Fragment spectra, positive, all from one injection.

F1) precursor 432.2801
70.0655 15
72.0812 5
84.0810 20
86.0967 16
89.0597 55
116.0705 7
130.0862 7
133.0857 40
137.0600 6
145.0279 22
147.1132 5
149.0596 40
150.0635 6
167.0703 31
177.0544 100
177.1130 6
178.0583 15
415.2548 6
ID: Composition C18H42NO10+; not identified further. Likely class: Organooxygen compounds. (p = 0.92). Retention time: 158 s.
Assigned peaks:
  m/z 89.0597 C4H9O2+
  m/z 133.0857 C6H13O3+
  m/z 137.0600 C8H9O2+
  m/z 145.0279 C9H5O2+
  m/z 149.0596 C9H9O2+
  m/z 167.0703 C9H11O3+
  m/z 177.0544 C10H9O3+
  m/z 415.2548 C18H39O10+

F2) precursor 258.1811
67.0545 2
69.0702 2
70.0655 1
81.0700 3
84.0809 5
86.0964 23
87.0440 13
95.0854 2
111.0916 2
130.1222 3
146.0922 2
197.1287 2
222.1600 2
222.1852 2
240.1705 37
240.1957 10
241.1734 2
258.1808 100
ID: Formula C12H23N3O3 ([M+H]+), rings plus double bonds: 3. No structure assigned. Retention time: 161 s.
Assigned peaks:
  m/z 67.0545 C5H7+
  m/z 69.0702 C5H9+
  m/z 81.0700 C6H9+
  m/z 84.0809 C5H10N+
  m/z 86.0964 C5H12N+
  m/z 87.0440 C4H7O2+
  m/z 95.0854 C7H11+
  m/z 111.0916 C6H11N2+
  m/z 130.1222 C7H16NO+
  m/z 146.0922 C5H12N3O2+
  m/z 197.1287 C10H17N2O2+
  m/z 222.1600 C12H20N3O+
  m/z 240.1705 C12H22N3O2+
  m/z 258.1808 precursor

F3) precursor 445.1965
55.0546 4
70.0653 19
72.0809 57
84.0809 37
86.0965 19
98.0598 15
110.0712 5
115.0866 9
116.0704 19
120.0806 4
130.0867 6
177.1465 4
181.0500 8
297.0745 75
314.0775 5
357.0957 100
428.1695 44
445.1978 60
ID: The ion is best explained as C23H29N2O7+. Retention time: 169 s.
Assigned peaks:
  m/z 55.0546 C4H7+
  m/z 70.0653 C4H8N+
  m/z 72.0809 C4H10N+
  m/z 84.0809 C5H10N+
  m/z 86.0965 C5H12N+
  m/z 98.0598 C5H8NO+
  m/z 115.0866 C5H11N2O+
  m/z 116.0704 C5H10NO2+
  m/z 130.0867 C6H12NO2+
  m/z 181.0500 C9H9O4+
  m/z 297.0745 C17H13O5+
  m/z 357.0957 C19H17O7+
  m/z 428.1695 C23H26NO7+
  m/z 445.1978 precursor

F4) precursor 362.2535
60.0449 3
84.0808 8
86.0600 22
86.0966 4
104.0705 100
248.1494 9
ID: The ion is best explained as C18H36NO6+. Retention time: 198 s.
Assigned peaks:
  m/z 84.0808 C5H10N+
  m/z 86.0600 C4H8NO+
  m/z 104.0705 C4H10NO2+
  m/z 248.1494 C11H22NO5+

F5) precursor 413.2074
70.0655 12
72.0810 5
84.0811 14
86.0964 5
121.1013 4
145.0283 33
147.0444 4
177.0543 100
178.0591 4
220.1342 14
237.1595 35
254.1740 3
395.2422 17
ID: C23H29N2O5+; most likely C23H28N2O5 as [M+H]+. No structure assigned. Likely class: Cinnamic acids and derivatives. (p = 0.90). Retention time: 213 s.
Assigned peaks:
  m/z 70.0655 C4H8N+
  m/z 72.0810 C4H10N+
  m/z 84.0811 C5H10N+
  m/z 86.0964 C5H12N+
  m/z 145.0283 C9H5O2+
  m/z 147.0444 C9H7O2+
  m/z 177.0543 C10H9O3+
  m/z 237.1595 C13H21N2O2+
Possible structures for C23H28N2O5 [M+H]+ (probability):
  COc1cc(C=CC(=O)NCCCCNC(=O)CCc2ccc(O)cc2)ccc1O (in silico): 0.16
  COc1cc(C=CC(=O)N(CCCCN)C(=O)CCc2ccc(O)cc2)ccc1O (in silico): 0.04
  not listed: 0.80

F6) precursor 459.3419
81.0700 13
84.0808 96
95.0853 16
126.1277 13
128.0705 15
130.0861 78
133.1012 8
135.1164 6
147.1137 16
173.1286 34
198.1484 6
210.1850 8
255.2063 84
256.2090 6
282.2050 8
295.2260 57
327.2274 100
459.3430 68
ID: C24H47N2O6+; most likely C24H46N2O6 as [M+H]+. No structure assigned. Likely class: Carboxylic acids and derivatives. (p = 0.74). Retention time: 221 s.
Assigned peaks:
  m/z 81.0700 C6H9+
  m/z 84.0808 C5H10N+
  m/z 95.0853 C7H11+
  m/z 126.1277 C8H16N+
  m/z 128.0705 C6H10NO2+
  m/z 130.0861 C6H12NO2+
  m/z 133.1012 C10H13+
  m/z 135.1164 C10H15+
  m/z 173.1286 C8H17N2O2+
  m/z 198.1484 C11H20NO2+
  m/z 210.1850 C13H24NO+
  m/z 255.2063 C14H27N2O2+
  m/z 282.2050 C16H28NO3+
  m/z 295.2260 C18H31O3+
  m/z 327.2274 C17H31N2O4+
  m/z 459.3430 precursor

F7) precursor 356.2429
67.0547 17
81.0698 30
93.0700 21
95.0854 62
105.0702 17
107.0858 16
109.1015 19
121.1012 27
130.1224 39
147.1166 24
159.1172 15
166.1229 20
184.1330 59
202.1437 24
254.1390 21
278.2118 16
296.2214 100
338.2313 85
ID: Composition C19H34NO5+; not identified further. (p = 0.92). Retention time: 241 s.
Assigned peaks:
  m/z 67.0547 C5H7+
  m/z 81.0698 C6H9+
  m/z 93.0700 C7H9+
  m/z 95.0854 C7H11+
  m/z 105.0702 C8H9+
  m/z 107.0858 C8H11+
  m/z 109.1015 C8H13+
  m/z 121.1012 C9H13+
  m/z 130.1224 C7H16NO+
  m/z 147.1166 C11H15+
  m/z 159.1172 C12H15+
  m/z 166.1229 C10H16NO+
  m/z 184.1330 C10H18NO2+
  m/z 202.1437 C10H20NO3+
  m/z 254.1390 C13H20NO4+
  m/z 278.2118 C17H28NO2+
  m/z 296.2214 C17H30NO3+
  m/z 338.2313 C19H32NO4+

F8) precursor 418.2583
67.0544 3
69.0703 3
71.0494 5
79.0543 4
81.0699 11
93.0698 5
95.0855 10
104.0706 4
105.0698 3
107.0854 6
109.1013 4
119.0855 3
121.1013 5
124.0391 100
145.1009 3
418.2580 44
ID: Formula only (level 4): C24H35NO5, [M+H]+. Retention time: 260 s.
Assigned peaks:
  m/z 71.0494 C4H7O+
  m/z 81.0699 C6H9+
  m/z 93.0698 C7H9+
  m/z 95.0855 C7H11+
  m/z 104.0706 C4H10NO2+
  m/z 107.0854 C8H11+
  m/z 121.1013 C9H13+
  m/z 124.0391 C6H6NO2+
  m/z 418.2580 precursor

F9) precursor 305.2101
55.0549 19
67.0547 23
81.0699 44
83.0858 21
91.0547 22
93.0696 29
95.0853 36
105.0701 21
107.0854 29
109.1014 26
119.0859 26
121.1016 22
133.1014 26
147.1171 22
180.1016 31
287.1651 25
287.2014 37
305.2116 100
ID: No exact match. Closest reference: FA 18:4;O ([M+H-H2O]+ 275.2006), shifted by +30.0106 (+CH2O). That gives C19H29O3+. The link is tentative. Retention time: 268 s.
Assigned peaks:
  m/z 55.0549 C4H7+
  m/z 67.0547 C5H7+
  m/z 81.0699 C6H9+
  m/z 83.0858 C6H11+
  m/z 91.0547 C7H7+
  m/z 93.0696 C7H9+
  m/z 95.0853 C7H11+
  m/z 105.0701 C8H9+
  m/z 107.0854 C8H11+
  m/z 109.1014 C8H13+
  m/z 119.0859 C9H11+
  m/z 121.1016 C9H13+
  m/z 133.1014 C10H13+
  m/z 147.1171 C11H15+
  m/z 287.2014 C19H27O2+
  m/z 305.2116 precursor

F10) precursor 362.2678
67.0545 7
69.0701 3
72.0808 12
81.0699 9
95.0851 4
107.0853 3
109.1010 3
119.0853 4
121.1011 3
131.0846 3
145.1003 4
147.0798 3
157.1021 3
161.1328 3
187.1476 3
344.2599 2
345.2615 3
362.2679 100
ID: Composition C22H36NO3+; not identified further. (p = 1.00). Retention time: 279 s.
Assigned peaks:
  m/z 67.0545 C5H7+
  m/z 69.0701 C5H9+
  m/z 72.0808 C4H10N+
  m/z 81.0699 C6H9+
  m/z 95.0851 C7H11+
  m/z 107.0853 C8H11+
  m/z 109.1010 C8H13+
  m/z 119.0853 C9H11+
  m/z 121.1011 C9H13+
  m/z 131.0846 C10H11+
  m/z 145.1003 C11H13+
  m/z 147.0798 C10H11O+
  m/z 161.1328 C12H17+
  m/z 187.1476 C14H19+
  m/z 362.2679 precursor

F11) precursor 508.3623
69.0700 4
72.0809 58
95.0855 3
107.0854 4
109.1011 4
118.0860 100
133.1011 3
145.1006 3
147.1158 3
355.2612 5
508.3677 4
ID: C29H50NO6+; most likely C29H49NO6 as [M+H]+. No structure assigned. (p = 0.90). Retention time: 287 s.
Assigned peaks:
  m/z 69.0700 C5H9+
  m/z 72.0809 C4H10N+
  m/z 118.0860 C5H12NO2+
  m/z 508.3677 precursor
Possible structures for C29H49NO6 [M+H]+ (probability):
  CC(C)C(NC1CCC2(C)C(C1)CC(O)C1C2CC(O)C2(C)C(C(C)CCC(=O)O)CCC12)C(=O)O (in silico): 0.14
  not listed: 0.86

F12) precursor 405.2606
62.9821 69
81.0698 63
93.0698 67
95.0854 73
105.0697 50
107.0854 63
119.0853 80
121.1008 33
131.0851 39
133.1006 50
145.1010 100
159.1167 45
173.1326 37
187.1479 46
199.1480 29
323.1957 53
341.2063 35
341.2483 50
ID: No confident match or formula. Retention time: 291 s.

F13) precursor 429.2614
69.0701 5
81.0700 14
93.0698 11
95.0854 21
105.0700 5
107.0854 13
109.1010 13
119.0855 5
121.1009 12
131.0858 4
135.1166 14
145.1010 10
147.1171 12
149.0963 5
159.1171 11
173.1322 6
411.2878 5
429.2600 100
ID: C24H38NaO5+; most likely C24H38O5 as [M+Na]+. No structure assigned. (p = 0.92). Retention time: 295 s.
Assigned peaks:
  m/z 69.0701 C5H9+
  m/z 81.0700 C6H9+
  m/z 93.0698 C7H9+
  m/z 95.0854 C7H11+
  m/z 105.0700 C8H9+
  m/z 107.0854 C8H11+
  m/z 109.1010 C8H13+
  m/z 119.0855 C9H11+
  m/z 121.1009 C9H13+
  m/z 131.0858 C10H11+
  m/z 135.1166 C10H15+
  m/z 145.1010 C11H13+
  m/z 147.1171 C11H15+
  m/z 149.0963 C10H13O+
  m/z 159.1171 C12H15+
  m/z 173.1322 C13H17+
  m/z 429.2600 precursor

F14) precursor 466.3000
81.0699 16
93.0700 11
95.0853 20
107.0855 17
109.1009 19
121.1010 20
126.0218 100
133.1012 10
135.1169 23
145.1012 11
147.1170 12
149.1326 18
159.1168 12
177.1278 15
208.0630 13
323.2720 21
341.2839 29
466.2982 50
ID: Taurolithocholic acid, C26H45NO5S, [M+H-H2O]+, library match (level 2). SMILES CC(CCC(=O)NCCS(=O)(=O)O)C1CCC2C3CCC4CC(O)CCC4(C)C3CCC12C Could also be (((7b)-7-hydroxy-24-oxocholan-24-yl)amino)ethanesulfonic acid (CC(CCC(=O)NCCS(=O)(=O)O)C1CCC2C3C(O)CC4CCCCC4(C)C3CCC12C). Compound class: Lipids and lipid-like molecules / Steroids and steroid derivatives. Retention time: 312 s.
Assigned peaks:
  m/z 81.0699 C6H9+
  m/z 93.0700 C7H9+
  m/z 95.0853 C7H11+
  m/z 107.0855 C8H11+
  m/z 109.1009 C8H13+
  m/z 121.1010 C9H13+
  m/z 126.0218 C2H8NO3S+
  m/z 133.1012 C10H13+
  m/z 135.1169 C10H15+
  m/z 145.1012 C11H13+
  m/z 147.1170 C11H15+
  m/z 149.1326 C11H17+
  m/z 159.1168 C12H15+
  m/z 177.1278 C12H17O+
  m/z 208.0630 C7H14NO4S+
  m/z 323.2720 C24H35+
  m/z 341.2839 C24H37O+
  m/z 466.2982 precursor

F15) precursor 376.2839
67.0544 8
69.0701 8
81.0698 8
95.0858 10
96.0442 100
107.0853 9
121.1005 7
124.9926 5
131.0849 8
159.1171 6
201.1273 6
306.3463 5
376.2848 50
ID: Composition C23H38NO3+; not identified further. (p = 0.99). Retention time: 353 s.
Assigned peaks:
  m/z 67.0544 C5H7+
  m/z 69.0701 C5H9+
  m/z 81.0698 C6H9+
  m/z 95.0858 C7H11+
  m/z 96.0442 C5H6NO+
  m/z 107.0853 C8H11+
  m/z 121.1005 C9H13+
  m/z 131.0849 C10H11+
  m/z 159.1171 C12H15+
  m/z 201.1273 C14H17O+
  m/z 376.2848 precursor

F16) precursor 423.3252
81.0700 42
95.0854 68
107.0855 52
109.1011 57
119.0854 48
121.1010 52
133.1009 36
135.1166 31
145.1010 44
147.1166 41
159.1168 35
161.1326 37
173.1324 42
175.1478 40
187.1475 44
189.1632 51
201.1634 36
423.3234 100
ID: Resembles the [M+H-H2O]+ spectrum of enoxolone (CC1(C(=O)O)CCC2(C)CCC3(C)C(=CC(=O)C4C5(C)CCC(O)C(C)(C)C5CCC43C)C2C1, m/z 453.3363); the precursor differs by -CH2O. Ion formula C29H43O2+. The scaffold is a hypothesis. Retention time: 361 s.
Assigned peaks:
  m/z 81.0700 C6H9+
  m/z 95.0854 C7H11+
  m/z 107.0855 C8H11+
  m/z 109.1011 C8H13+
  m/z 119.0854 C9H11+
  m/z 121.1010 C9H13+
  m/z 133.1009 C10H13+
  m/z 135.1166 C10H15+
  m/z 145.1010 C11H13+
  m/z 147.1166 C11H15+
  m/z 159.1168 C12H15+
  m/z 161.1326 C12H17+
  m/z 173.1324 C13H17+
  m/z 175.1478 C13H19+
  m/z 187.1475 C14H19+
  m/z 189.1632 C14H21+
  m/z 201.1634 C15H21+
  m/z 423.3234 precursor

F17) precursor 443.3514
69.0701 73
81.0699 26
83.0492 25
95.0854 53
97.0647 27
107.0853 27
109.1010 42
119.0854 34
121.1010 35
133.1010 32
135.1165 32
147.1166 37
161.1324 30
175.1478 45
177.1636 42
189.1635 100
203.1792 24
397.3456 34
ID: Level 3: related to the [M+H-H2O]+ ion of Asiatic Acid, CC1CCC2(C(=O)O)CCC3(C)C(=CCC4C5(C)CC(O)C(O)C(C)(CO)C5CCC43C)C2C1C, with -CO (-27.9949 Da). Ion formula C29H47O3+. The scaffold is a hypothesis. Retention time: 452 s.
Assigned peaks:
  m/z 69.0701 C5H9+
  m/z 81.0699 C6H9+
  m/z 95.0854 C7H11+
  m/z 107.0853 C8H11+
  m/z 109.1010 C8H13+
  m/z 119.0854 C9H11+
  m/z 121.1010 C9H13+
  m/z 133.1010 C10H13+
  m/z 135.1165 C10H15+
  m/z 147.1166 C11H15+
  m/z 161.1324 C12H17+
  m/z 175.1478 C13H19+
  m/z 177.1636 C13H21+
  m/z 189.1635 C14H21+
  m/z 203.1792 C15H23+
  m/z 397.3456 C28H45O+

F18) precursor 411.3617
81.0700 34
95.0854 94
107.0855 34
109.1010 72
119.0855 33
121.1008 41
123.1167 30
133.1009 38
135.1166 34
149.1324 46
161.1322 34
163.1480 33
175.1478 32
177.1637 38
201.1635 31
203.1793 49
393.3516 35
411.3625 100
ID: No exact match. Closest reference: Soyaspongenol C, CC1(C)C=CC2(C)CCC3(C)C(=CCC4C5(C)CCC(O)C(C)(CO)C5CCC43C)C2C1 ([M+H]+ 441.3727), shifted by -30.0106 (-CH2O). Ion C29H47O+, neutral C29H46O. The link is tentative. Retention time: 481 s.
Assigned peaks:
  m/z 81.0700 C6H9+
  m/z 95.0854 C7H11+
  m/z 107.0855 C8H11+
  m/z 109.1010 C8H13+
  m/z 119.0855 C9H11+
  m/z 121.1008 C9H13+
  m/z 123.1167 C9H15+
  m/z 133.1009 C10H13+
  m/z 135.1166 C10H15+
  m/z 149.1324 C11H17+
  m/z 161.1322 C12H17+
  m/z 163.1480 C12H19+
  m/z 175.1478 C13H19+
  m/z 177.1637 C13H21+
  m/z 201.1635 C15H21+
  m/z 203.1793 C15H23+
  m/z 393.3516 C29H45+
  m/z 411.3625 precursor

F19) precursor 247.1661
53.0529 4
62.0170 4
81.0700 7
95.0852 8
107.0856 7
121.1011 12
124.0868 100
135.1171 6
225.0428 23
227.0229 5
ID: Composition C12H19N6+; not identified further. (p = 0.98). Retention time: 504 s.
Assigned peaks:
  m/z 81.0700 C6H9+
  m/z 95.0852 C7H11+
  m/z 107.0856 C8H11+
  m/z 124.0868 C6H10N3+

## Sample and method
Organism: Mus musculus
Instrument: Q Exactive
Sample: extract: methanol-water (1:1); treatment: MV; material: stool; strain: C57BL/6N; time: post stress; sleep: ad libitum; method: C18 reverse phase, positive mode, Q Exactive; latitude and longitude as deposited: 42.06 N, 87.67 W
Data set: ONR Primary - Stool
Tags: sleep, GNPS, ONR, Stool, Metabolomics
